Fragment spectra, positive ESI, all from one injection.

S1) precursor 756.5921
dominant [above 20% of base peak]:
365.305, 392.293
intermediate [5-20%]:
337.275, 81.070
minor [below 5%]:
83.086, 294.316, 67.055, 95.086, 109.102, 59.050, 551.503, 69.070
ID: Ion formula C43H83NO7P+; adduct and structure open. Class: Glycerophospholipids. Estimated probability 0.99.
Peaks:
392.293 = C20H43NO4P+
365.305 = C23H41O3+
337.275 = C21H37O3+
81.070 = C6H9+

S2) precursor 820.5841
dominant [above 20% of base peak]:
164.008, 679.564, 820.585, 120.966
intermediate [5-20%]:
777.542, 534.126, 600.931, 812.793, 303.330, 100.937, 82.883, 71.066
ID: [M+Na]+ of PE 40:3, C45H84NO8P. Another ion of the same compound would help confirm this. Estimated probability 0.92.
Peaks:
820.585 = C45H84NNaO8P+ precursor
777.542 = C43H79NaO8P+ (C2H5N lost)
679.564 = C43H76NaO4+
164.008 = C2H8NNaO4P+

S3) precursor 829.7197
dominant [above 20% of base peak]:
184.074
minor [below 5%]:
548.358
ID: Level 3: SM 43:1;O2 | C48H97N2O6P | [M+H]+.
Peaks:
184.074 = C5H15NO4P+

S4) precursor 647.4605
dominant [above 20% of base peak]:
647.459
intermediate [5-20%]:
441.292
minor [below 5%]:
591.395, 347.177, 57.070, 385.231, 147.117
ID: Likely formula C42H63O3P ([M+H]+, ion C42H64O3P+). Estimated probability 0.96.
Peaks:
647.459 = C42H64O3P+ precursor
591.395 = C38H56O3P+ (C4H8 lost)
347.177 = C20H28O3P+
147.117 = C11H15+
57.070 = C4H9+
Possible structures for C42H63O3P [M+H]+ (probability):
Irgafos 168, CC(C)(C)c1ccc(OP(Oc2ccc(C(C)(C)C)cc2C(C)(C)C)Oc2ccc(C(C)(C)C)cc2C(C)(C)C)c(C(C)(C)C)c1 (0.44)
tris(3,5-ditert-butylphenyl) phosphite, CC(C)(C)c1cc(OP(Oc2cc(C(C)(C)C)cc(C(C)(C)C)c2)Oc2cc(C(C)(C)C)cc(C(C)(C)C)c2)cc(C(C)(C)C)c1 (0.03)
something else (0.53)

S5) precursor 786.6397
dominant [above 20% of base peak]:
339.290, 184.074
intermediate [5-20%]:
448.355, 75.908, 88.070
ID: Ion formula C45H89NO7P+; adduct and structure open. Class: Glycerophospholipids. Estimated probability 0.92.
Peaks:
448.355 = C24H51NO4P+
339.290 = C21H39O3+
184.074 = C5H15NO4P+

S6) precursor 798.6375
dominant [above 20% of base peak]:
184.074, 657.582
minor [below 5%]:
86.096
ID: Lipid: PC O-38:3 (C46H88NO7P, [M+H]+).
Peaks:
657.582 = C43H77O4+
184.074 = C5H15NO4P+

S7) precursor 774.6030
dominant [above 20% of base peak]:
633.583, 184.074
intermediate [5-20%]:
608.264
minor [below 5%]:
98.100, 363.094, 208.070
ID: Ion formula C43H85NO8P+; adduct and structure open. Class: Glycerophospholipids. Estimated probability 0.92.
Peaks:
633.583 = C41H77O4+
184.074 = C5H15NO4P+

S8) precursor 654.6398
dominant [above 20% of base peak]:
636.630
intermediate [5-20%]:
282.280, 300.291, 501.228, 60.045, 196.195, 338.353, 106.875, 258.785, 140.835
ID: Likely formula C41H83NO4 ([M+H]+, ion C41H84NO4+). Class: Sphingolipids. Estimated probability 0.96.
Peaks:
636.630 = C41H82NO3+ (H2O lost)
300.291 = C18H38NO2+
282.280 = C18H36NO+
60.045 = C2H6NO+

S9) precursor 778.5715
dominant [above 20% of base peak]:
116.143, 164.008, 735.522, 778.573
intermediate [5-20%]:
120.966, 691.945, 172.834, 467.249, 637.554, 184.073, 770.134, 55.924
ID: Ion formula C43H82NNaO7P+; adduct and structure open. Class: Glycerophospholipids. Another ion of the same compound would help confirm this. Estimated probability 0.93.
Peaks:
778.573 = C43H82NNaO7P+ precursor
164.008 = C2H8NNaO4P+
116.143 = C7H18N+

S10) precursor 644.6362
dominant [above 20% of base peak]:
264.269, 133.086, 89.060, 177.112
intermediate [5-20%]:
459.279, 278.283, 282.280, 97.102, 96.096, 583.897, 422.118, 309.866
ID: Lipid: Cer 18:1;O2/25:1 (C43H83NO3, [M+H-H2O]+).
Peaks:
282.280 = C18H36NO+
278.283 = C19H36N+
264.269 = C18H34N+
97.102 = C7H13+

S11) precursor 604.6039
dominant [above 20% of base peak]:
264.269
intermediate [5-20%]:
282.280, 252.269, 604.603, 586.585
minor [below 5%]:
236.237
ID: Ion formula C40H78NO2+; adduct and structure open. Class: Sphingolipids. Estimated probability 1.00.
Peaks:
604.603 = C40H78NO2+ precursor
282.280 = C18H36NO+
264.269 = C18H34N+
252.269 = C17H34N+

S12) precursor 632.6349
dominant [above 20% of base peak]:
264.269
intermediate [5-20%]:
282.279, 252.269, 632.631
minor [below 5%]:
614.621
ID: Ion formula C42H82NO2+; adduct and structure open. Class: Sphingolipids. Estimated probability 1.00.
Peaks:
632.631 = C42H82NO2+ precursor
282.279 = C18H36NO+
264.269 = C18H34N+
252.269 = C17H34N+

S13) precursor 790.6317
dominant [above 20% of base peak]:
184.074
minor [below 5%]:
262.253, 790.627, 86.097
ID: Ion formula C44H89NO8P+; adduct and structure open. Class: Glycerophospholipids. Estimated probability 1.00.
Peaks:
790.627 = C44H89NO8P+ precursor
262.253 = C18H32N+
184.074 = C5H15NO4P+

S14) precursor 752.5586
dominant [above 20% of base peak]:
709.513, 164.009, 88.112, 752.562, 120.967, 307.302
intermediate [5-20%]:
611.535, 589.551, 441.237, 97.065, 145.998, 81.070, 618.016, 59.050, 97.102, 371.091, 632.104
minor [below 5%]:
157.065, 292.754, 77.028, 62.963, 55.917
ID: [M+Na]+ of PE O-36:2, C41H80NO7P. Another ion of the same compound would help confirm this. Estimated probability 0.93.
Peaks:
752.562 = C41H80NNaO7P+ precursor
709.513 = C39H75NaO7P+ (C2H5N lost)
589.551 = C37H74NaO3+
441.237 = C21H39NaO6P+
164.009 = C2H8NNaO4P+
157.065 = C11H9O+
145.998 = C2H6NNaO3P+
97.102 = C7H13+
97.065 = C6H9O+
88.112 = C5H14N+
81.070 = C6H9+
59.050 = C3H7O+

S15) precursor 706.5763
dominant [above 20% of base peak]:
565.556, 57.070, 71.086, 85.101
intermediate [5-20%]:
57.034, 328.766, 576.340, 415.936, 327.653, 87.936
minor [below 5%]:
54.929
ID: Ion formula C39H81NO7P+; adduct and structure open. Estimated probability 0.97.
Peaks:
565.556 = C37H73O3+
85.101 = C6H13+
71.086 = C5H11+
57.070 = C4H9+
57.034 = C3H5O+

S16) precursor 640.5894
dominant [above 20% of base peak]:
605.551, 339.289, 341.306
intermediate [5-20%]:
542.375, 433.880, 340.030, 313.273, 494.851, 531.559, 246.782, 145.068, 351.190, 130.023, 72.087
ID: Fragments are those of a diacylglycerol. Mass fits DG 18:0_18:1, C39H74O5, as [M+NH4]+.
Peaks:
605.551 = C39H73O4+ (H2O + NH3 lost)
341.306 = C21H41O3+
339.289 = C21H39O3+
313.273 = C19H37O3+

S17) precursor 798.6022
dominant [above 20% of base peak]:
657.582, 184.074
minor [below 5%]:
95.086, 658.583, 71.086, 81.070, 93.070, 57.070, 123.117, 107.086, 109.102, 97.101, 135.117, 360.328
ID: Ion formula C45H85NO8P+; adduct and structure open. Class: Glycerophospholipids. Estimated probability 1.00.
Peaks:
657.582 = C43H77O4+
184.074 = C5H15NO4P+
95.086 = C7H11+

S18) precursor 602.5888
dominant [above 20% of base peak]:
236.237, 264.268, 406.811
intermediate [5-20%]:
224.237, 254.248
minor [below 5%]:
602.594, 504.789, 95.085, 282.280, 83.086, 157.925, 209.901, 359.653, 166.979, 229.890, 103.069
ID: [M+H-H2O]+ of Cer 40:2;O2, C40H77NO3 (rule-based lipid annotation).
Peaks:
602.594 = C40H76NO2+ precursor
264.268 = C18H34N+
254.248 = C16H32NO+
236.237 = C16H30N+
224.237 = C15H30N+

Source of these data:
Organism: Homo sapiens
Acquired on: Thermo Q Exactive Orbitrap
Method: positive polarity, reversed-phase C18
Strain: LNCaP AI
Extract: butanol-methanol (1:1)
Material: LNCaP AI cells
Sample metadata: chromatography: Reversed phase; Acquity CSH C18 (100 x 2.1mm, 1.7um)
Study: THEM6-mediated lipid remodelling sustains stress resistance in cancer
